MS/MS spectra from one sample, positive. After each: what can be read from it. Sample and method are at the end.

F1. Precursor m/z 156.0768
(81.0460, 107), (82.0538, 193), (83.0612, 494) <C4H7N2+ (*Cc1c[nH]cn1)>, (93.0454, 352) <C5H5N2+ (CH5NO2 lost)>, (95.0603, 87) <C5H7N2+ (CH3NO2 lost)>, (110.0716, 999) <C5H8N3+ histidine immonium>, (110.9747, 31), (111.0565, 32), (111.0748, 73), (146.9942, 42)
Assignment: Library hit: histidine; C6H9N3O2; [M+H]+; NC(Cc1c[nH]cn1)C(=O)O. A positional isomer or stereoisomer could give the same spectrum. Class: Organic acids and derivatives > Carboxylic acids and derivatives. Retention time: 0.3 min.

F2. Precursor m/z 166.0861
(91.0553, 54) <C7H7+ benzyl/tropylium>, (93.0705, 52) <C7H9+ (*Cc1ccccc1)>, (95.0496, 38) <C6H7O+ (C3H5NO lost)>, (103.0547, 678) <C8H7+ (CH5NO2 lost)>, (104.0577, 41), (105.0450, 118), (120.0809, 999) <C8H10N+ phenylalanine immonium>, (121.0831, 62)
Assignment: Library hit: Phenylalanine; C9H11NO2; [M+H]+; C(=O)(O)C(N)Cc1ccccc1. Class: Carboxylic acids and derivatives. Retention time: 0.5 min.

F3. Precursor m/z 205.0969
(115.0539, 167) <C9H7+ (C2H6N2O2 lost)>, (117.0589, 120), (118.0650, 968) <C8H8N+ (*c1c[nH]c2ccccc12)>, (119.0687, 64), (130.0654, 264) <C9H8N+ indolylmethyl (quinolinium)>, (132.0817, 292) <C9H10N+ (*Cc1c[nH]c2ccccc12)>, (142.0650, 235) <C10H8N+ (CH5NO2 lost)>, (143.0729, 417) <C10H9N+•>, (144.0802, 508) <C10H10N+ (CH3NO2 lost)>, (146.0605, 999) <C9H8NO+ (C2H5NO lost)>, (155.0598, 65), (159.0900, 141), (170.0578, 178), (188.0711, 133) <C11H10NO2+ (NH3 lost)>
Assignment: [M+H]+, C11H12N2O2, NC(Cc1c[nH]c2ccccc12)C(=O)O, Tryptophan [level 2]. (Organoheterocyclic compounds / Indoles and derivatives). Retention time: 0.9 min.

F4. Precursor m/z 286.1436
(115.0540, 196) <C9H7+ (C8H13NO3 lost)>, (135.0439, 381) <C8H7O2+ (C9H13NO lost)>, (143.0491, 272) <C10H7O+ (C7H13NO2 lost)>, (151.0988, 56), (159.0436, 64) <C10H7O2+ (C7H13NO lost)>, (171.0432, 230) <C11H7O2+ (C6H13NO lost)>, (173.0594, 85) <C11H9O2+ (*C=CC=Cc1ccc2c(c1)OCO2)>, (201.0547, 999) <C12H9O3+ (*C(=O)C=CC=Cc1ccc2c(c1)OCO2)>, (202.0571, 137), (286.1444, 157) <C17H20NO3+ precursor>
Assignment: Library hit: Piperine; C17H19NO3; [M+H]+; O=C(C=CC=Cc1ccc2c(c1)OCO2)N1CCCCC1. Class: Alkaloids and derivatives. Retention time: 6.1 min.

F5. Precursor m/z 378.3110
(83.0608, 36), (95.0609, 71) <C5H7N2+>, (122.0842, 50), (149.0155, 53), (240.2673, 44), (305.2949, 999) <C20H37N2+ (C2H3NO2 lost)>, (306.3011, 180), (317.2976, 49), (332.3051, 358) <C21H38N3+ (CH2O2 lost)>, (333.3049, 99), (334.3182, 234), (335.3201, 37), (378.3130, 693) <C22H40N3O2+ precursor>
Assignment: Likely formula C22H39N3O2 ([M+H]+, ion C22H40N3O2+). Likely class: Carboxylic acids and derivatives. Retention time: 6.1 min.
Candidates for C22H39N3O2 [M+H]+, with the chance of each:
CCCCCCCCCCCCCCCC1NC(C(=O)O)Cc2[nH]cnc21 (in silico): 0.19
something else: 0.81

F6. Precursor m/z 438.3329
(110.0707, 235) <C5H8N3+>, (156.0763, 60) <C6H10N3O2+>, (378.3170, 30), (392.3283, 833) <C23H42N3O2+ (CH2O2 lost)>, (393.3302, 219), (394.3396, 90), (438.3342, 999) <C24H44N3O4+ precursor>
Assignment: Tentative composition C24H44N3O4+. Likely class: Carboxylic acids and derivatives. Retention time: 6.4 min.
Candidates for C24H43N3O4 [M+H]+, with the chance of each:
CCCCCCCCCCCCCCCCC(O)C(=O)NC(Cc1cnc[nH]1)C(=O)O (in silico): 0.15
something else: 0.85

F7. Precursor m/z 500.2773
(91.0547, 106) <C7H7+>, (93.0712, 112), (95.0865, 171) <C7H11+>, (107.0857, 100) <C8H11+>, (117.0698, 87) <C9H9+>, (119.0858, 135) <C9H11+>, (129.0564, 140) <C9H7N+•>, (131.0864, 163) <C10H11+>, (133.1019, 90) <C10H13+>, (159.1170, 101) <C12H15+>, (201.1620, 97), (328.2669, 127), (359.2572, 999) <C23H35O3+ (C2H8NO4P lost)>, (360.2597, 278)
Assignment: Ion formula C25H43NO7P+; adduct and structure open. Likely class: Glycerophospholipids. Retention time: 6.4 min.

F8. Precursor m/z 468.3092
(86.0970, 57) <C5H12N+>, (104.1062, 174) <C5H14NO+>, (105.1114, 31), (124.9955, 52), (184.0729, 999), (185.0721, 58), (285.2428, 58) <C17H33O3+ (C5H14NO4P lost)>, (392.1808, 52), (450.2911, 35), (468.3089, 111) <C22H47NO7P+ precursor>
Assignment: lysophosphatidylcholine; LPC 14:0; C22H46NO7P; [M+H]+. Branching and the place of the chain on the backbone are not determined. Retention time: 6.4 min.

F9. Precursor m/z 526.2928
(91.0553, 104), (93.0710, 101), (98.9845, 100) <H4O4P+>, (105.0694, 114) <C8H9+>, (107.0849, 73) <C8H11+>, (119.0853, 122) <C9H11+>, (121.1013, 72) <C9H13+>, (131.0847, 162) <C10H11+>, (133.0999, 73), (145.1009, 131) <C11H13+>, (173.0200, 76), (354.2794, 269) <C24H36NO+ (C3H9O6P lost)>, (385.2737, 999) <C25H37O3+ (C2H8NO4P lost)>, (386.2771, 282)
Assignment: Fragments are those of a lysophosphatidylethanolamine. Mass fits LPE 22:6, C27H44NO7P, as [M+H]+. Retention time: 6.8 min.

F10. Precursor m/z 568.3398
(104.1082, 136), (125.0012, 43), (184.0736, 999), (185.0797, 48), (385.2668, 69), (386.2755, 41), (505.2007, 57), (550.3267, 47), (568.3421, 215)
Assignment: LPC 22:6, C30H50NO7P, [M+H]+; lysophosphatidylcholine by its class-specific fragments. The chain is known only by its carbons and double bonds. Retention time: 6.9 min.

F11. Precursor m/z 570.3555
(86.0967, 36), (104.1074, 231) <C5H14NO+>, (125.0001, 58) <C2H6O4P+>, (184.0733, 999), (185.0757, 50), (258.1085, 35), (570.3566, 211)
Assignment: lysophosphatidylcholine; LPC 22:5; C30H52NO7P; [M+H]+. Retention time: 7.0 min.

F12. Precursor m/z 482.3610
(86.0972, 144) <C5H12N+>, (98.9847, 40) <H4O4P+>, (104.1075, 733) <C5H14NO+>, (105.1099, 55), (124.9998, 477) <C2H6O4P+>, (166.0613, 46), (181.0260, 128), (184.0725, 999), (185.0779, 41), (240.0989, 196), (339.2877, 56), (480.3448, 556), (482.3607, 426) <C24H53NO6P+ precursor>
Assignment: [M+H]+ of C24H52NO6P. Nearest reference: LPC O-16:0; the fit is partial. Branching and the place of the chain on the backbone are not determined. Class: ether lysophosphatidylcholine. Retention time: 7.2 min.

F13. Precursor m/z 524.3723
(104.1074, 105) <C5H14NO+>, (124.9991, 41) <C2H6O4P+>, (184.0731, 999), (185.0768, 63), (341.3063, 62) <C21H41O3+ (C5H14NO4P lost)>, (524.3713, 118) <C26H55NO7P+ precursor>
Assignment: Fragments are those of a lysophosphatidylcholine. Mass fits LPC 18:0, C26H54NO7P, as [M+H]+. The spectrum gives chain length, not branching or attachment site. Retention time: 7.5 min.

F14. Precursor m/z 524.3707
(104.1073, 244) <C5H14NO+>, (124.9940, 49), (152.0560, 153), (184.0736, 999), (185.0724, 67), (186.0777, 37), (258.1114, 53), (341.3045, 86) <C21H41O3+ (C5H14NO4P lost)>, (506.3720, 46), (524.3706, 233) <C26H55NO7P+ precursor>
Assignment: LPC 18:0, C26H54NO7P, [M+H]+; lysophosphatidylcholine by its class-specific fragments. The spectrum gives chain length, not branching or attachment site. Retention time: 7.7 min.

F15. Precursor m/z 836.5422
(161.1304, 44), (184.0733, 633), (185.0770, 48), (216.1260, 47), (267.2693, 66) <C18H35O+>, (341.3075, 62), (354.2987, 48), (385.2716, 65) <C18H42O6P+>, (398.2661, 55) <C18H41NO6P+>, (651.5329, 999), (652.5385, 628), (653.5460, 188), (654.5402, 43), (834.5986, 43)
Assignment: Level 3: PS 40:6 | C46H78NO10P | [M+H]+. Only the total of carbons and double bonds is known. Retention time: 8.3 min.

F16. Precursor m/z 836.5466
(155.0093, 32), (184.0726, 437), (341.3064, 102) <C21H41O3+>, (354.2986, 42), (367.1945, 126) <C26H25NO+•>, (368.1966, 54), (373.2128, 74) <C19H34O5P+>, (385.2773, 45), (398.2684, 33), (651.5351, 999), (652.5370, 547), (653.5455, 87), (781.5121, 33), (834.6030, 47)
Assignment: Fragments are those of a phosphatidylserine. Mass fits PS 40:6, C46H78NO10P, as [M+H]+. Retention time: 8.4 min.

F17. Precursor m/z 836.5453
(109.1022, 36), (184.0729, 705), (185.0768, 36), (267.2695, 47) <C18H35O+>, (341.3080, 86), (354.3033, 48), (385.2728, 71), (398.2711, 73), (651.5363, 999) <C43H71O4+ (C3H8NO6P lost)>, (652.5377, 573), (653.5370, 110) <C39H73O7+ (C7H6NO3P lost)>, (780.5488, 30), (781.5135, 32), (834.6004, 59)
Assignment: Likely formula C46H78NO10P ([M+H]+, ion C46H79NO10P+). Likely class: Glycerophospholipids. Retention time: 8.6 min.

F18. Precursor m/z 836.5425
(125.0001, 33), (184.0728, 767), (185.0779, 47), (341.3041, 67) <C21H41O3+>, (354.3026, 31), (398.2678, 34), (651.5350, 999), (652.5367, 438), (653.5391, 125), (781.5213, 37), (834.5945, 77)
Assignment: [M+H]+ of PS 40:6, C46H78NO10P (rule-based lipid annotation). Retention time: 8.7 min.

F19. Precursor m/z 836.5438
(119.0845, 37), (184.0736, 999), (185.0779, 55), (267.2640, 39), (341.3067, 77), (385.2770, 42), (398.2698, 41) <C25H36NO3+>, (651.5366, 852) <C43H71O4+ (C3H8NO6P lost)>, (652.5379, 445), (653.5435, 139), (781.5168, 51), (782.5214, 30), (834.6027, 117)
Assignment: Fragments are those of a phosphatidylserine. Mass fits PS 40:6, C46H78NO10P, as [M+H]+. Only the total of carbons and double bonds is known. Retention time: 9.0 min.

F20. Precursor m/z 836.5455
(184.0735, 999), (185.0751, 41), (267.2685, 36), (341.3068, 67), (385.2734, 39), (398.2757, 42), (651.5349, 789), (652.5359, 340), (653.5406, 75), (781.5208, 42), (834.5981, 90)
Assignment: [M+H]+ of PS 40:6, C46H78NO10P (rule-based lipid annotation). Sum composition; the individual chains are not resolved. Retention time: 9.1 min.

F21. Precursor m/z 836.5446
(184.0734, 999), (185.0760, 42), (341.3050, 72) <C21H41O3+>, (385.2726, 52), (651.5355, 610) <C43H71O4+ (C3H8NO6P lost)>, (652.5392, 321), (653.5479, 104), (781.5168, 39), (834.5965, 95)
Assignment: Likely formula C46H78NO10P ([M+H]+, ion C46H79NO10P+). Likely class: Glycerophospholipids. Retention time: 9.1 min.

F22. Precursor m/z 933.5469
(184.0768, 32), (283.0194, 999) <C6H13NaO9P+>, (284.0239, 63), (651.5302, 148), (652.5400, 125), (653.5461, 41), (673.5204, 221), (674.5228, 107), (933.5475, 472) <C49H83NaO13P+ precursor>
Assignment: [M+Na]+ of PI 40:6, C49H83O13P. Retention time: 9.3 min.

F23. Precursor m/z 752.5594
(124.9988, 60), (184.0732, 999), (185.0818, 54) <C9H13O4+>, (203.1801, 48) <C15H23+>, (307.2959, 51), (361.2740, 404) <C23H37O3+>, (362.2778, 95), (392.2961, 146) <C27H38NO+>, (393.2969, 61), (611.5376, 76), (612.5413, 47)
Assignment: Ion formula C43H79NO7P+; adduct and structure open. Likely class: Glycerophospholipids. Retention time: 9.3 min.

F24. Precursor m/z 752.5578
(109.1025, 46), (184.0726, 999), (185.0759, 39), (203.1853, 43), (294.3148, 61) <C20H40N+>, (307.2964, 58), (361.2744, 461) <C23H37O3+>, (362.2761, 102), (363.2874, 56), (392.2916, 106) <C20H43NO4P+>, (466.3287, 54) <C23H49NO6P+>, (694.5231, 47)
Assignment: Ion formula C43H79NO7P+; adduct and structure open. Likely class: Glycerophospholipids. Retention time: 9.5 min.

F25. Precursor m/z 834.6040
(184.0733, 999), (185.0756, 58), (341.3036, 30), (651.5369, 268) <C43H71O4+ (C5H14NO4P lost)>, (652.5406, 113), (653.5513, 75) <C43H73O4+ (C5H12NO4P lost)>, (834.5976, 96) <C48H85NO8P+ precursor>
Assignment: Lipid: PC 40:6 (C48H84NO8P, [M+H]+). Only the total of carbons and double bonds is known. Retention time: 9.6 min.

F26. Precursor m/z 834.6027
(184.0734, 999), (185.0769, 56), (651.5365, 209) <C43H71O4+ (C5H14NO4P lost)>, (652.5392, 93), (653.5497, 96), (834.6014, 104) <C48H85NO8P+ precursor>
Assignment: [M+H]+ of PC 40:6, C48H84NO8P (rule-based lipid annotation). Sum composition; the individual chains are not resolved. Retention time: 9.7 min.

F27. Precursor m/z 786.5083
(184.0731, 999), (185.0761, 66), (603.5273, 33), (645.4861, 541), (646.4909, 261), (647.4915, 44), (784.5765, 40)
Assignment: Ion formula C45H73NO8P+; adduct and structure open. Likely class: Glycerophospholipids. Retention time: 9.9 min.

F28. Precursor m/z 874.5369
(86.0979, 67), (146.9814, 435) <C2H5NaO4P+>, (184.0731, 234), (385.2744, 44) <C25H37O3+>, (487.2220, 40) <C25H37NaO6P+>, (669.4888, 112) <C45H65O4+>, (670.4914, 57), (691.4708, 999), (692.4731, 598), (693.4814, 120), (815.4633, 634) <C47H69NaO8P+ (C3H9N lost)>, (816.4662, 328), (817.4677, 104), (874.5375, 761) <C50H78NNaO8P+ precursor>
Assignment: [M+Na]+ of PC 42:11, C50H78NO8P. Retention time: 10.0 min.

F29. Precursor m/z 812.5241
(119.0845, 43), (131.0858, 32), (145.1014, 30), (161.1323, 35), (184.0730, 998), (185.0758, 52), (354.2755, 41), (361.2720, 39), (385.2785, 44), (627.5373, 73), (628.5355, 31), (671.5040, 999) <C45H67O4+ (C2H8NO4P lost)>, (672.5072, 473), (673.5098, 130)
Assignment: Ion formula C47H75NO8P+; adduct and structure open. Likely class: Glycerophospholipids. Retention time: 10.0 min.

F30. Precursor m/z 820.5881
(184.0729, 999), (185.0753, 73), (369.3376, 31), (679.5678, 467) <C45H75O4+ (C2H8NO4P lost)>, (680.5706, 239), (681.5715, 72), (818.6082, 74)
Assignment: Precursor ion composition C47H83NO8P+; no structure assigned. Retention time: 10.1 min.

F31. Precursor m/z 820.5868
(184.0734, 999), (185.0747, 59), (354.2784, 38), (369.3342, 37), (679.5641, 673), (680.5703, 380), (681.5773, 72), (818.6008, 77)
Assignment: Formula only (level 4): ion C47H83NO8P+; adduct uncertain. Retention time: 10.2 min.

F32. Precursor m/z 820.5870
(184.0734, 999), (185.0767, 53), (354.2787, 35), (369.3414, 39), (385.2783, 48), (679.5657, 796) <C45H75O4+ (C2H8NO4P lost)>, (680.5699, 386), (681.5750, 96), (818.5999, 55)
Assignment: Formula only (level 4): ion C47H83NO8P+; adduct uncertain. Retention time: 10.2 min.

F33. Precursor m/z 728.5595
(95.0863, 55) <C7H11+>, (147.1152, 57), (184.0739, 859), (265.2505, 73), (337.2742, 294) <C21H37O3+>, (338.2766, 55), (339.2888, 999) <C21H39O3+>, (340.2904, 244), (341.3087, 124) <C24H39N+•>, (390.2776, 135) <C20H41NO4P+>, (392.2920, 82) <C20H43NO4P+>, (587.5378, 131), (588.5482, 71) <C35H75NO3P+ (C6H4O4 lost)>, (591.5383, 224)
Assignment: Ion formula C41H79NO7P+; adduct and structure open. Likely class: Glycerophospholipids. Retention time: 10.2 min.

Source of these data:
Source given for the study: food metagenome
Instrument: maXis
Study design: A large collection of diverse food and beverage samples analysed by untargeted LC-MS/MS under the Global FoodOmics protocol. The data are used to build a food chemical inventory and molecular family trees (Qemistree). There is no experimental intervention.
Material: fish
Dataset: GFOP - subsets - Qemistree
Keywords: food, global foodomics
Accession: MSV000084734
